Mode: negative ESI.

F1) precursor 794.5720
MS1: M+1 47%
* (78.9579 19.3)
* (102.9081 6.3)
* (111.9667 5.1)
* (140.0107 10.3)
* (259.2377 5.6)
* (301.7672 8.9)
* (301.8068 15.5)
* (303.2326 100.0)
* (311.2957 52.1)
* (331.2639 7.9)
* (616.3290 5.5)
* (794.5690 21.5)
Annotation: [M-H]- of PE 20:0_20:4, C45H82NO8P (rule-based lipid annotation). Double-bond positions are not determined. Retention 408 s. Collision energy 40.
Assigned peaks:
m/z 140.0107 C2H7NO4P-
m/z 303.2326 C20H31O2-
m/z 311.2957 C20H39O2-
m/z 331.2639 C22H35O2-
m/z 794.5690 precursor

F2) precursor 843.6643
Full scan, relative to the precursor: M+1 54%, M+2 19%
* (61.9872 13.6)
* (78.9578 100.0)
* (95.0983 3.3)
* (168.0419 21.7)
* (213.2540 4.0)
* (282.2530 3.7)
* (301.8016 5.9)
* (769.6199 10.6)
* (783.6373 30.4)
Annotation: SM 41:2;O2, C46H91N2O6P, [M+HCOO]-; sphingomyelin by its class-specific fragments. Retention 405 s. Collision energy 40.
Assigned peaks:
m/z 168.0419 C8H8O4-•
m/z 783.6373 C45H88N2O6P- (C2H4O2 lost)

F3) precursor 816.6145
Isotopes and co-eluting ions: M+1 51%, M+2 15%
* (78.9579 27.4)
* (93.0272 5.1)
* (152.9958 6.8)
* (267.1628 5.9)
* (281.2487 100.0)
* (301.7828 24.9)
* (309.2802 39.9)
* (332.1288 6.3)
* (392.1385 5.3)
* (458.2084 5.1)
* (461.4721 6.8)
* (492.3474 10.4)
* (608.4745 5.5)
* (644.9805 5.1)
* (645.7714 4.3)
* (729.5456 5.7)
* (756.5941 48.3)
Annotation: C45H87NO9P-; most likely C44H86NO7P as [M+HCOO]-. No structure assigned. Retention 407 s. Collision energy 40.
Assigned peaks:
m/z 152.9958 C3H6O5P-
m/z 281.2487 C18H33O2-
m/z 309.2802 C20H37O2-
m/z 461.4721 C32H61O-

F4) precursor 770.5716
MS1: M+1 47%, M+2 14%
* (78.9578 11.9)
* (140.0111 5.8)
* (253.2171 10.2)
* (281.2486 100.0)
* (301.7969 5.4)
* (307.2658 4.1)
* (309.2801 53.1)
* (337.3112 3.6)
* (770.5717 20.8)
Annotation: Level 3: PE 18:1_20:1 | C43H82NO8P | [M-H]-. Chain lengths come from the fragments; sn-positions and double-bond positions are open. Retention 405 s. Collision energy 40.
Assigned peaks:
m/z 140.0111 C2H7NO4P-
m/z 253.2171 C16H29O2-
m/z 281.2486 C18H33O2-
m/z 309.2801 C20H37O2-
m/z 770.5717 precursor

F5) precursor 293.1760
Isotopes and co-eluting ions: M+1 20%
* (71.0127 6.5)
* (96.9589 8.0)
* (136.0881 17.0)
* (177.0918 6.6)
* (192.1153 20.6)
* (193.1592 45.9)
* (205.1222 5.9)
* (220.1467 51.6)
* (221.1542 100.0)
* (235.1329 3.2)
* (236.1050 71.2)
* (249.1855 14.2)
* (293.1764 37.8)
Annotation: Precursor ion composition C17H25O4-; no structure assigned. Retention 408 s. Collision energy 40.
Assigned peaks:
m/z 177.0918 C11H13O2- (C6H12O2 lost)
m/z 192.1153 C12H16O2-•
m/z 193.1592 C13H21O- (C4H4O3 lost)
m/z 220.1467 C14H20O2-•
m/z 221.1542 C14H21O2- (C3H4O2 lost)
m/z 236.1050 C13H16O4-•
m/z 249.1855 C16H25O2- (CO2 lost)
m/z 293.1764 precursor

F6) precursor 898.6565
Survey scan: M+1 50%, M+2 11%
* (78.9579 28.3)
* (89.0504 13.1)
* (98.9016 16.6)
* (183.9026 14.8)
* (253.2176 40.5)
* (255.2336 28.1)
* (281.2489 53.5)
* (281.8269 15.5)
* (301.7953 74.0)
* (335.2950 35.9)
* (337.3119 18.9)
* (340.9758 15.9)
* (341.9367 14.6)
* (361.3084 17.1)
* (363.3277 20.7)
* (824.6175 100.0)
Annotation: [M+CH3COO]- of PC 40:3, C48H90NO8P (rule-based lipid annotation). Retention 406 s. Collision energy 40.
Assigned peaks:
m/z 253.2176 C16H29O2-
m/z 255.2336 C16H31O2-
m/z 281.2489 C18H33O2-
m/z 335.2950 C22H39O2-
m/z 337.3119 C22H41O2-
m/z 824.6175 C47H87NO8P- (C3H6O2 lost)

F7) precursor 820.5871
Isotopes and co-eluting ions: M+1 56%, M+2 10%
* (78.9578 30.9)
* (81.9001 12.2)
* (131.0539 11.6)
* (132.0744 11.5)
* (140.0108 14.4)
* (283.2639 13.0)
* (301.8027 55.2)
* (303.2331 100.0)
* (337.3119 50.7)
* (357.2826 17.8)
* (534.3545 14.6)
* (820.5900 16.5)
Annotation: Level 3: PE 20:4_22:1 | C47H84NO8P | [M-H]-. Retention 405 s. Collision energy 40.
Assigned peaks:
m/z 140.0108 C2H7NO4P-
m/z 283.2639 C18H35O2-
m/z 303.2331 C20H31O2-
m/z 534.3545 C27H53NO7P-
m/z 820.5900 precursor

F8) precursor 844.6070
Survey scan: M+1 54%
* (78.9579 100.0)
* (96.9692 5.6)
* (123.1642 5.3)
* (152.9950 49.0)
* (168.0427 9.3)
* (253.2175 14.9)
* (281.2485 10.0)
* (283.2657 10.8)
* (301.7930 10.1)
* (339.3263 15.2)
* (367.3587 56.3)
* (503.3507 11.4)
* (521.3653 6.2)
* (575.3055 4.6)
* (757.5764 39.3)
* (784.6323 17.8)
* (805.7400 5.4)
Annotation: phosphatidylserine; PS 40:1; C46H88NO10P; [M-H]-. Only the total of carbons and double bonds is known. Retention 409 s. Collision energy 40.
Assigned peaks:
m/z 96.9692 H2O4P-
m/z 152.9950 C3H6O5P-
m/z 168.0427 C4H11NO4P-
m/z 253.2175 C16H29O2-
m/z 281.2485 C18H33O2-
m/z 339.3263 C22H43O2-
m/z 367.3587 C24H47O2-
m/z 503.3507 C27H52O6P-
m/z 757.5764 C43H82O8P- (C3H5NO2 lost)

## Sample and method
Species: Homo sapiens; Rickettsia parkeri
MS platform: Thermo Q Exactive HF hybrid Orbitrap
Sample: strain: A549; time: 4 days; treatment: Rickettsia parkeri infection; material: A549 cells
Data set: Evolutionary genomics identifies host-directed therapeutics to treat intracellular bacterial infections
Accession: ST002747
